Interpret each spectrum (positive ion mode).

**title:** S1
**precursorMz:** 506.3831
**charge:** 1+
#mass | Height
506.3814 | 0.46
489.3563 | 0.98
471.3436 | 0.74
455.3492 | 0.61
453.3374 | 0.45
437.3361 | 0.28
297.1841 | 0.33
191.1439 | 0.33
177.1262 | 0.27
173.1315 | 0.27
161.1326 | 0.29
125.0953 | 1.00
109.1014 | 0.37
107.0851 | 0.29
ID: Composition C30H52NO5+; not identified further. (p = 1.00). Observed at 6.3 min.
Peak formulas, by exact mass: 107.0851 = C8H11+ | 109.1014 = C8H13+ | 125.0953 = C8H13O+ | 173.1315 = C13H17+ | 177.1262 = C12H17O+ | 471.3436 = C30H47O4+ (H2O + NH3 lost) | 489.3563 = C30H49O5+ (NH3 lost) | 506.3814 = C30H52NO5+ (precursor)

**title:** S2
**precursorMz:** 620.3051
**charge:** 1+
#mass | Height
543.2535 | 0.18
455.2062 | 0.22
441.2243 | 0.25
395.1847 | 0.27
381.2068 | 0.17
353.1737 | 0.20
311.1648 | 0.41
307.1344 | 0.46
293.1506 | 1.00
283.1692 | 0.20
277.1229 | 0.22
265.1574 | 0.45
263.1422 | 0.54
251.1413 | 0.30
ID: Composition C32H46NO11+; not identified further. (p = 1.00). Observed at 6.1 min.
Peak formulas, by exact mass: 251.1413 = C18H19O+ | 263.1422 = C19H19O+ | 265.1574 = C19H21O+ | 283.1692 = C19H23O2+ | 293.1506 = C20H21O2+ | 307.1344 = C23H17N+• | 311.1648 = C23H21N+• | 353.1737 = C22H25O4+ | 395.1847 = C24H27O5+ | 441.2243 = C26H33O6+ | 455.2062 = C26H31O7+ | 543.2535 = C30H39O9+ (C2H7NO2 lost)

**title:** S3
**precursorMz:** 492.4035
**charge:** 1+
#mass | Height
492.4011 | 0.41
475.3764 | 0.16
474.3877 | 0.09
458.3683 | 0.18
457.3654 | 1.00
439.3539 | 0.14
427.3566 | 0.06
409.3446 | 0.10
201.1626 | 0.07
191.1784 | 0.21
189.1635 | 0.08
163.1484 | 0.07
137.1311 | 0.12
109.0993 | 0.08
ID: Composition C30H54NO4+; not identified further. (p = 1.00). Observed at 5.9 min.
Peak formulas, by exact mass: 137.1311 = C10H17+ | 189.1635 = C14H21+ | 191.1784 = C14H23+ | 201.1626 = C15H21+ | 409.3446 = C29H45O+ (CH9NO3 lost) | 427.3566 = C29H47O2+ (CH7NO2 lost) | 439.3539 = C30H47O2+ (2 H2O + NH3 lost) | 457.3654 = C30H49O3+ (H2O + NH3 lost) | 475.3764 = C30H51O4+ (NH3 lost) | 492.4011 = C30H54NO4+ (precursor)

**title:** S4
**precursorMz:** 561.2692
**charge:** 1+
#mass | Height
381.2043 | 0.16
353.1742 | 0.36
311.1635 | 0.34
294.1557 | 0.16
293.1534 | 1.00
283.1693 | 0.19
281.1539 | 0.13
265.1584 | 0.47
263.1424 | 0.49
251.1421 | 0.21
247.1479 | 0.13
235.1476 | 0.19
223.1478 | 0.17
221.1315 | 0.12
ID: C30H41O10+; most likely C30H40O10 as [M+H]+. No structure assigned. (p = 0.90). Observed at 6.3 min.
Peak formulas, by exact mass: 221.1315 = C17H17+ | 223.1478 = C17H19+ | 235.1476 = C18H19+ | 247.1479 = C19H19+ | 251.1421 = C18H19O+ | 263.1424 = C19H19O+ | 265.1584 = C19H21O+ | 281.1539 = C19H21O2+ | 283.1693 = C19H23O2+ | 293.1534 = C20H21O2+ | 311.1635 = C20H23O3+ | 353.1742 = C22H25O4+ | 381.2043 = C24H29O4+

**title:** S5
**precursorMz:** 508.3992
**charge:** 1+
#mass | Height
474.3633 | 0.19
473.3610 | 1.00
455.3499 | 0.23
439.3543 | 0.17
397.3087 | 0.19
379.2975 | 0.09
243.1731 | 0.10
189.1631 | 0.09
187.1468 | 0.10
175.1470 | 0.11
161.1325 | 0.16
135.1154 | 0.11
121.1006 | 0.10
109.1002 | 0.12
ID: C30H54NO5+; most likely C30H50O5 as [M+NH4]+. No structure assigned. (p = 0.95). Observed at 5.9 min.
Peak formulas, by exact mass: 109.1002 = C8H13+ | 135.1154 = C10H15+ | 175.1470 = C13H19+ | 187.1468 = C14H19+ | 189.1631 = C14H21+ | 243.1731 = C17H23O+ | 379.2975 = C27H39O+ | 397.3087 = C27H41O2+ | 455.3499 = C30H47O3+ (2 H2O + NH3 lost) | 473.3610 = C30H49O4+ (H2O + NH3 lost)

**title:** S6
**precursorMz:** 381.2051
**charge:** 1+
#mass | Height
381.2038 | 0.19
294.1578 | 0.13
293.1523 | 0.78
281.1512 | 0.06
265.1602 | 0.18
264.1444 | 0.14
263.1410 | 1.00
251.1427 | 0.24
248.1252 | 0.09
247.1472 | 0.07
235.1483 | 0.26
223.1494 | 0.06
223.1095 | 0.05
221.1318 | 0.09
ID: Composition C24H29O4+; not identified further. (p = 0.97). Observed at 6.4 min.
Peak formulas, by exact mass: 221.1318 = C17H17+ | 223.1095 = C16H15O+ | 235.1483 = C18H19+ | 247.1472 = C19H19+ | 251.1427 = C18H19O+ | 263.1410 = C19H19O+ | 281.1512 = C19H21O2+ | 293.1523 = C20H21O2+ (C4H8O2 lost) | 381.2038 = C24H29O4+ (precursor)

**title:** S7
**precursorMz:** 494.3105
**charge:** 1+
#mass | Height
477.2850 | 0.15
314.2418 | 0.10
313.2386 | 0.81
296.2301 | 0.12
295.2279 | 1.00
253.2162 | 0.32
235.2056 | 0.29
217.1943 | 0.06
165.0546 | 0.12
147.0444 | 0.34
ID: Composition C27H44NO7+; not identified further. (p = 0.94). Observed at 6.7 min.
Peak formulas, by exact mass: 165.0546 = C9H9O3+ | 217.1943 = C16H25+ | 235.2056 = C16H27O+ | 253.2162 = C16H29O2+ | 295.2279 = C21H29N+• | 313.2386 = C21H31NO+• | 477.2850 = C27H41O7+ (NH3 lost)

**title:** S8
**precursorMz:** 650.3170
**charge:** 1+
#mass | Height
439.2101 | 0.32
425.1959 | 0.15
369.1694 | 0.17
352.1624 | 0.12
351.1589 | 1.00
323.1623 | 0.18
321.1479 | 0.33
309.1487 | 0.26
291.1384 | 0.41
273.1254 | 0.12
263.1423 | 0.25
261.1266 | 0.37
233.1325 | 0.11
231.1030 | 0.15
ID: C33H48NO12+; most likely C33H44O12 as [M+NH4]+. No structure assigned. (p = 0.99). Observed at 6.3 min.
Peak formulas, by exact mass: 231.1030 = C17H13N+• | 233.1325 = C18H17+ | 261.1266 = C19H17O+ | 263.1423 = C19H19O+ | 273.1254 = C20H17O+ | 309.1487 = C20H21O3+ | 321.1479 = C21H21O3+ | 323.1623 = C21H23O3+ | 351.1589 = C22H23O4+ | 369.1694 = C22H25O5+ | 425.1959 = C25H29O6+ | 439.2101 = C26H31O6+

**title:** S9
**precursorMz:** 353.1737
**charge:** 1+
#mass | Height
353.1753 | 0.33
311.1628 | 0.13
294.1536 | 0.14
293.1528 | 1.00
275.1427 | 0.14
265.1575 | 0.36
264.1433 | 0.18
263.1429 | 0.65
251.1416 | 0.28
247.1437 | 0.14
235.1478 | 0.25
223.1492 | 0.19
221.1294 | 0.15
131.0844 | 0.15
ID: Composition C22H25O4+; not identified further. (p = 0.99). Observed at 6.4 min.
Peak formulas, by exact mass: 131.0844 = C10H11+ | 235.1478 = C18H19+ | 251.1416 = C18H19O+ | 263.1429 = C19H19O+ (C3H6O3 lost) | 265.1575 = C19H21O+ (C3H4O3 lost) | 275.1427 = C20H19O+ (C2H6O3 lost) | 293.1528 = C20H21O2+ (C2H4O2 lost) | 311.1628 = C20H23O3+ (C2H2O lost) | 353.1753 = C22H25O4+ (precursor)

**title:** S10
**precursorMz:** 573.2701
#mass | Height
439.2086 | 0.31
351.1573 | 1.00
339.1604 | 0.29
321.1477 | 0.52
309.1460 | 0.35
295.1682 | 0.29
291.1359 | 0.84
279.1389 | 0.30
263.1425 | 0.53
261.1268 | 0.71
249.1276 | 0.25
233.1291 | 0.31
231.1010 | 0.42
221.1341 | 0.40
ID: No confident match or formula. Observed at 6.4 min.

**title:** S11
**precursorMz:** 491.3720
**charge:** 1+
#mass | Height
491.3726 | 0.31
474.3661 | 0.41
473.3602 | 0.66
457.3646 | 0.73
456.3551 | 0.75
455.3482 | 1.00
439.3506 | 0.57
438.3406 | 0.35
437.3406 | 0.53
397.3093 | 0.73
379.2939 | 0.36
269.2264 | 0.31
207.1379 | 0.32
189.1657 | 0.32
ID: Composition C30H51O5+; not identified further. (p = 0.99). Observed at 5.8 min.
Peak formulas, by exact mass: 207.1379 = C13H19O2+ | 269.2264 = C20H29+ | 397.3093 = C27H41O2+ (C3H10O3 lost) | 437.3406 = C30H45O2+ (3 H2O lost) | 455.3482 = C30H47O3+ (2 H2O lost) | 456.3551 = C30H48O3+• | 473.3602 = C30H49O4+ (H2O lost) | 474.3661 = C30H50O4+• | 491.3726 = C30H51O5+ (precursor)

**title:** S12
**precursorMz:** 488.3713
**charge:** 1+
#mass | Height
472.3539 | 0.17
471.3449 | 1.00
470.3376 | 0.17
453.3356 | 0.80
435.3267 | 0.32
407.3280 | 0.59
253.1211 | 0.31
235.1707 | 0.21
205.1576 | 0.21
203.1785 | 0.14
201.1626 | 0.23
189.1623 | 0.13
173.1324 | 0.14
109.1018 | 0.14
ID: C30H50NO4+; most likely C30H46O4 as [M+NH4]+. No structure assigned. (p = 0.91). Observed at 6.2 min.
Peak formulas, by exact mass: 173.1324 = C13H17+ | 189.1623 = C14H21+ | 201.1626 = C15H21+ | 203.1785 = C15H23+ | 205.1576 = C14H21O+ | 253.1211 = C17H17O2+ | 407.3280 = C29H43O+ (CH7NO3 lost) | 453.3356 = C30H45O3+ (H2O + NH3 lost) | 470.3376 = C30H46O4+• | 471.3449 = C30H47O4+ (NH3 lost) | 472.3539 = C30H48O4+•

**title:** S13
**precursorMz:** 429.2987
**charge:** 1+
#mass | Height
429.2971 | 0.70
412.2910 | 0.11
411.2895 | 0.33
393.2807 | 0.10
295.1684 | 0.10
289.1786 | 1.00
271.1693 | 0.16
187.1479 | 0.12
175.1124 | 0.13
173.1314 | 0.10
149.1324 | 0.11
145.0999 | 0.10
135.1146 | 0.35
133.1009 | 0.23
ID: Composition C27H41O4+; not identified further. (p = 0.99). Observed at 6.1 min.
Peak formulas, by exact mass: 145.0999 = C11H13+ | 173.1314 = C13H17+ | 187.1479 = C14H19+ | 271.1693 = C18H23O2+ | 289.1786 = C18H25O3+ | 411.2895 = C27H39O3+ (H2O lost) | 429.2971 = C27H41O4+ (precursor)

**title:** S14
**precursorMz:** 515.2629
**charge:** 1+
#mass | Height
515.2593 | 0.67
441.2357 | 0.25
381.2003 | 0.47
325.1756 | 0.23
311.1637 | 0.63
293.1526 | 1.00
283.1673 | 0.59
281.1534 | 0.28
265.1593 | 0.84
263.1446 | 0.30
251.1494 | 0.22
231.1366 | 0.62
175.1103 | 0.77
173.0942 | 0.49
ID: Composition C29H39O8+; not identified further. This ion alone may not settle the call. (p = 0.91). Observed at 6.0 min.
Peak formulas, by exact mass: 175.1103 = C12H15O+ | 231.1366 = C15H19O2+ | 281.1534 = C19H21O2+ | 283.1673 = C19H23O2+ | 293.1526 = C20H21O2+ | 311.1637 = C20H23O3+ | 515.2593 = C29H39O8+ (precursor)

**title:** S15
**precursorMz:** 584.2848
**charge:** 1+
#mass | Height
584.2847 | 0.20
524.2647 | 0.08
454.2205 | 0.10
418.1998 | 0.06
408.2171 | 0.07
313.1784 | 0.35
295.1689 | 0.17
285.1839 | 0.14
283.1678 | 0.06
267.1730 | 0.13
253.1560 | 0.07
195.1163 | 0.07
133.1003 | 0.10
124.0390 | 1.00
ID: Composition C32H42NO9+; not identified further. (p = 0.93). Observed at 6.2 min.
Peak formulas, by exact mass: 124.0390 = C6H6NO2+ | 195.1163 = C15H15+ | 253.1560 = C18H21O+ | 267.1730 = C19H23O+ | 283.1678 = C19H23O2+ | 285.1839 = C19H25O2+ | 295.1689 = C20H23O2+ | 313.1784 = C20H25O3+ | 408.2171 = C25H30NO4+ | 418.1998 = C26H28NO4+ | 454.2205 = C26H32NO6+ | 524.2647 = C30H38NO7+ (C2H4O2 lost) | 584.2847 = C32H42NO9+ (precursor)
Candidates for C32H41NO9 [M+H]+, with the chance of each: CC(=O)OC(CC1=CC(=O)OC1)C1(C)C2CCC=C(C)C2(C)C(OC(=O)c2cccnc2)C(OC(=O)C(C)C)C1(C)O, p=0.10 | something else, p=0.90

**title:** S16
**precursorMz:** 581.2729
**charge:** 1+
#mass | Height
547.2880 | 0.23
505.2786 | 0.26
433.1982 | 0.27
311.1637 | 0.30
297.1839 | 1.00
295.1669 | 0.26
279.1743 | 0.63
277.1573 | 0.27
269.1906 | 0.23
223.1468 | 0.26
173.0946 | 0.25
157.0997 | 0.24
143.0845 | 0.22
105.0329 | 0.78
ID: Composition C33H41O9+; not identified further. (p = 0.95). Observed at 6.2 min.
Peak formulas, by exact mass: 105.0329 = C7H5O+ | 143.0845 = C11H11+ | 157.0997 = C12H13+ | 173.0946 = C12H13O+ | 223.1468 = C17H19+ | 277.1573 = C20H21O+ | 279.1743 = C20H23O+ | 295.1669 = C20H23O2+ | 297.1839 = C20H25O2+ | 311.1637 = C20H23O3+ | 433.1982 = C27H29O5+

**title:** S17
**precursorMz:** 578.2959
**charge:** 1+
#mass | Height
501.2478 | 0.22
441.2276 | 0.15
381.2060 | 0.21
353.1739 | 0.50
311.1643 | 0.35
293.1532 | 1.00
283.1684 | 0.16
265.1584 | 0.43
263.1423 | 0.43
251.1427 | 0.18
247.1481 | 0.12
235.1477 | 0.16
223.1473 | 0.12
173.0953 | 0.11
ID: C30H44NO10+; most likely C30H40O10 as [M+NH4]+. No structure assigned. (p = 0.97). Observed at 6.3 min.
Peak formulas, by exact mass: 173.0953 = C12H13O+ | 223.1473 = C17H19+ | 235.1477 = C18H19+ | 247.1481 = C19H19+ | 251.1427 = C18H19O+ | 263.1423 = C19H19O+ | 265.1584 = C19H21O+ | 283.1684 = C19H23O2+ | 293.1532 = C20H21O2+ | 311.1643 = C20H23O3+ | 353.1739 = C22H25O4+ | 381.2060 = C24H29O4+ | 501.2478 = C28H37O8+ (C2H7NO2 lost)

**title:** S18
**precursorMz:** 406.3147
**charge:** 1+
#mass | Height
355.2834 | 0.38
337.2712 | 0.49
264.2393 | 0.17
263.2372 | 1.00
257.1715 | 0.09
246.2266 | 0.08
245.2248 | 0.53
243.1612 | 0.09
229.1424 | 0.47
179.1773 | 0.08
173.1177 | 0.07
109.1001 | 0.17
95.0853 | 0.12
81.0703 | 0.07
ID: C21H44NO6+; most likely C21H40O6 as [M+NH4]+. No structure assigned. (p = 0.98). Observed at 6.1 min.
Peak formulas, by exact mass: 81.0703 = C6H9+ | 95.0853 = C7H11+ | 109.1001 = C8H13+ | 245.2248 = C18H29+ | 263.2372 = C18H31O+

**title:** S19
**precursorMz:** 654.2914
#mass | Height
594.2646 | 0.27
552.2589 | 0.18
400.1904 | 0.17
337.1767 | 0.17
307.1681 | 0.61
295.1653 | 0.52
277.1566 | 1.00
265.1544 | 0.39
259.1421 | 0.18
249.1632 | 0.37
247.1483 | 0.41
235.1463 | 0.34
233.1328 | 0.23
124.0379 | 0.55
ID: Unassigned. Observed at 5.8 min.

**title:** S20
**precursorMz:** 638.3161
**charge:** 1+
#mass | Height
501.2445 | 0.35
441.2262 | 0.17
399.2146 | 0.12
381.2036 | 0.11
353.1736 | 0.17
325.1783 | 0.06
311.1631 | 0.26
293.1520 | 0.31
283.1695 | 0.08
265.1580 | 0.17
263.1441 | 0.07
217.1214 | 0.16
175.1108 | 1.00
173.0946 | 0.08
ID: C32H48NO12+; most likely C32H44O12 as [M+NH4]+. No structure assigned. (p = 0.97). Observed at 6.0 min.
Peak formulas, by exact mass: 173.0946 = C12H13O+ | 175.1108 = C12H15O+ | 217.1214 = C14H17O2+ | 265.1580 = C19H21O+ | 283.1695 = C19H23O2+ | 293.1520 = C20H21O2+ | 311.1631 = C20H23O3+ | 325.1783 = C21H25O3+ | 353.1736 = C22H25O4+ | 381.2036 = C24H29O4+ | 399.2146 = C24H31O5+ | 441.2262 = C26H33O6+ | 501.2445 = C28H37O8+

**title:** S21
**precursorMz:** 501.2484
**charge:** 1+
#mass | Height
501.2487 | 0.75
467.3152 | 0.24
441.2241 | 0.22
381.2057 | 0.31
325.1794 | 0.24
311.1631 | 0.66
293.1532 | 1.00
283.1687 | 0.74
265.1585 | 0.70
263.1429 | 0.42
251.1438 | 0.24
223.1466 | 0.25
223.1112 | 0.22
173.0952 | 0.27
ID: Composition C28H37O8+; not identified further. (p = 0.91). Observed at 6.4 min.
Peak formulas, by exact mass: 173.0952 = C12H13O+ | 223.1112 = C16H15O+ | 223.1466 = C17H19+ | 263.1429 = C19H19O+ | 265.1585 = C19H21O+ | 283.1687 = C19H23O2+ | 293.1532 = C20H21O2+ | 311.1631 = C20H23O3+ | 325.1794 = C21H25O3+ | 381.2057 = C24H29O4+ | 441.2241 = C26H33O6+ (C2H4O2 lost) | 501.2487 = C28H37O8+ (precursor)

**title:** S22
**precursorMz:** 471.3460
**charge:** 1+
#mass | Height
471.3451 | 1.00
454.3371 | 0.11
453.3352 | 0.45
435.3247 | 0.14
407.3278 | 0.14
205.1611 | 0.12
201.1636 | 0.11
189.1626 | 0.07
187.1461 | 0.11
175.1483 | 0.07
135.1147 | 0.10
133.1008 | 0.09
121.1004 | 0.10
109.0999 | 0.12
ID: Composition C30H47O4+; not identified further. (p = 1.00). Observed at 6.2 min.
Peak formulas, by exact mass: 109.0999 = C8H13+ | 175.1483 = C13H19+ | 187.1461 = C14H19+ | 189.1626 = C14H21+ | 201.1636 = C15H21+ | 407.3278 = C29H43O+ (CH2O2 + H2O lost) | 435.3247 = C30H43O2+ (2 H2O lost) | 453.3352 = C30H45O3+ (H2O lost) | 471.3451 = C30H47O4+ (precursor)

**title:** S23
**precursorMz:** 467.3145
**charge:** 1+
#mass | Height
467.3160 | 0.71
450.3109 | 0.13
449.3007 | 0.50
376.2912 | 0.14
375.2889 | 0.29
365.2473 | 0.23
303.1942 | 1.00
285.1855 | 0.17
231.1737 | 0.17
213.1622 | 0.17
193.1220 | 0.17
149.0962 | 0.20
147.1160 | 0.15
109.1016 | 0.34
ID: Composition C30H43O4+; not identified further. (p = 0.98). Observed at 5.8 min.
Peak formulas, by exact mass: 109.1016 = C8H13+ | 147.1160 = C11H15+ | 149.0962 = C10H13O+ | 193.1220 = C12H17O2+ | 213.1622 = C16H21+ | 231.1737 = C16H23O+ | 303.1942 = C19H27O3+ | 365.2473 = C25H33O2+ | 375.2889 = C24H39O3+ (C6H4O lost) | 449.3007 = C30H41O3+ (H2O lost) | 450.3109 = C30H42O3+• | 467.3160 = C30H43O4+ (precursor)
Candidates for C30H42O4 [M+H]+, with the chance of each: Pseudolarolide B, CC1=CC2(CC(C)C3C(CC4(C)C5CCC6C(C)(C)C(=O)CCC67CC57CCC34C)O2)OC1=O, p=0.14 | Ochraceolide C, C=C1C(=O)OC2CC3(C)CCC4(C)C(CCC5C6(C)CCC(=O)C(C)(C)C6C(=O)CC54C)C3C12, p=0.09 | CC1=CC2(CC(C)C3C(CC4(C)C5=CCC6C(C)(C)C(=O)CCC6(C)C5CCC34C)O2)OC1=O, p=0.08 | something else, p=0.69

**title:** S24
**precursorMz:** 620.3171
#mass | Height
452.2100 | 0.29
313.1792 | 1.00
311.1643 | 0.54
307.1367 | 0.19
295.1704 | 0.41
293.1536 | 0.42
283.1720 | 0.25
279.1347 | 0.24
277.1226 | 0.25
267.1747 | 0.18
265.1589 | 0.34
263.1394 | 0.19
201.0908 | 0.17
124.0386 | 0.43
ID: Not annotated. Observed at 6.5 min.

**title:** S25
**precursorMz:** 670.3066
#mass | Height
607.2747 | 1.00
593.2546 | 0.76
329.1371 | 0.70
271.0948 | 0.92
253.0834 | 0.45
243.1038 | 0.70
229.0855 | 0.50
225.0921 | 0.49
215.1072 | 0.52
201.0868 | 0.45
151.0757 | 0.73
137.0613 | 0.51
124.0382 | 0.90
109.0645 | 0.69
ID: Unknown. Observed at 6.1 min.

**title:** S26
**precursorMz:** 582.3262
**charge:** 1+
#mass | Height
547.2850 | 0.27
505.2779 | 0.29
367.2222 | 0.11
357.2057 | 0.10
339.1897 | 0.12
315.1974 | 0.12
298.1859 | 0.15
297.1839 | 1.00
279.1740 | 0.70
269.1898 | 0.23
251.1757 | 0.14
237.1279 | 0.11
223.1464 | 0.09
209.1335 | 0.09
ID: C30H48NO10+; most likely C30H44O10 as [M+NH4]+. No structure assigned. (p = 0.94). Observed at 6.1 min.
Peak formulas, by exact mass: 223.1464 = C17H19+ | 269.1898 = C19H25O+ | 279.1740 = C20H23O+ | 297.1839 = C20H25O2+ | 315.1974 = C23H25N+• | 357.2057 = C22H29O4+ | 505.2779 = C28H41O8+ (C2H7NO2 lost) | 547.2850 = C30H43O9+ (H2O + NH3 lost)

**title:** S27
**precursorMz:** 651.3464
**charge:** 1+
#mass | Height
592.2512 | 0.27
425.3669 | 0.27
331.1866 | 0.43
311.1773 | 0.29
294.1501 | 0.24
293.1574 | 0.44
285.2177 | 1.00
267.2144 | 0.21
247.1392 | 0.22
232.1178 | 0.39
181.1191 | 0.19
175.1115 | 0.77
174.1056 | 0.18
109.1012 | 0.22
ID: Composition C33H51N2O11+; not identified further. This ion alone may not settle the call. (p = 0.93). Observed at 6.0 min.
Peak formulas, by exact mass: 109.1012 = C8H13+ | 175.1115 = C12H15O+ | 232.1178 = C10H18NO5+ | 285.2177 = C15H29N2O3+ | 293.1574 = C13H25O7+ | 311.1773 = C24H23+ | 331.1866 = C15H27N2O6+

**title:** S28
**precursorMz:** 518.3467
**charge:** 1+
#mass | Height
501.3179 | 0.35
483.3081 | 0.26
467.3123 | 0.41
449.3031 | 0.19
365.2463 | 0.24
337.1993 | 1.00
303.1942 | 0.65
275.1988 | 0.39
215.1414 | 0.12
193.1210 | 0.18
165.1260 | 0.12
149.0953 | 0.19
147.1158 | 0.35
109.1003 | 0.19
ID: C30H48NO6+; most likely C30H44O6 as [M+NH4]+. No structure assigned. (p = 0.97). Observed at 5.8 min.
Peak formulas, by exact mass: 109.1003 = C8H13+ | 147.1158 = C11H15+ | 149.0953 = C10H13O+ | 165.1260 = C11H17O+ | 193.1210 = C12H17O2+ | 215.1414 = C15H19O+ | 275.1988 = C18H27O2+ | 303.1942 = C19H27O3+ | 337.1993 = C19H29O5+ | 483.3081 = C30H43O5+ (H2O + NH3 lost) | 501.3179 = C30H45O6+ (NH3 lost)

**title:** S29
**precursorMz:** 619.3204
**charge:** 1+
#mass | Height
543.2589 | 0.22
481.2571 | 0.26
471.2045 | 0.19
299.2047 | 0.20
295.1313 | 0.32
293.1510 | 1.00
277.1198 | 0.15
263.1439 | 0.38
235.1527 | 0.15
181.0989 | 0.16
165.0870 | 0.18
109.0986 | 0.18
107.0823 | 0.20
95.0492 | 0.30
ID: Composition C32H47N2O10+; not identified further. This ion alone may not settle the call. (p = 0.91). Observed at 6.4 min.
Peak formulas, by exact mass: 95.0492 = C6H7O+ | 165.0870 = C5H13N2O4+ | 235.1527 = C11H23O5+ | 277.1198 = C19H17O2+ | 293.1510 = C20H21O2+ | 295.1313 = C19H19O3+ | 471.2045 = C29H29NO5+• | 481.2571 = C29H37O6+ | 543.2589 = C30H39O9+ (C2H8N2O lost)

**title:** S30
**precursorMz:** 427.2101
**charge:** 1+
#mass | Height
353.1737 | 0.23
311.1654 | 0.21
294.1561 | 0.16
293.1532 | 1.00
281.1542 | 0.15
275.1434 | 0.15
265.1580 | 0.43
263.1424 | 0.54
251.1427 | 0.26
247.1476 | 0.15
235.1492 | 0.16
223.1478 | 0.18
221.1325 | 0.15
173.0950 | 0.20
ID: Composition C25H31O6+; not identified further. (p = 0.97). Observed at 6.6 min.
Peak formulas, by exact mass: 173.0950 = C12H13O+ | 221.1325 = C17H17+ | 223.1478 = C17H19+ | 247.1476 = C19H19+ | 251.1427 = C18H19O+ | 263.1424 = C19H19O+ | 265.1580 = C19H21O+ | 275.1434 = C20H19O+ | 293.1532 = C20H21O2+ | 353.1737 = C22H25O4+ (C3H6O2 lost)

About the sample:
Organism: Euphorbia myrsinites
Acquired on: Maxis II q-TOF
Preparation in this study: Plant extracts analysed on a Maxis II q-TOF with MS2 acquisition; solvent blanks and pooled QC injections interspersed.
Project: Various plant parts
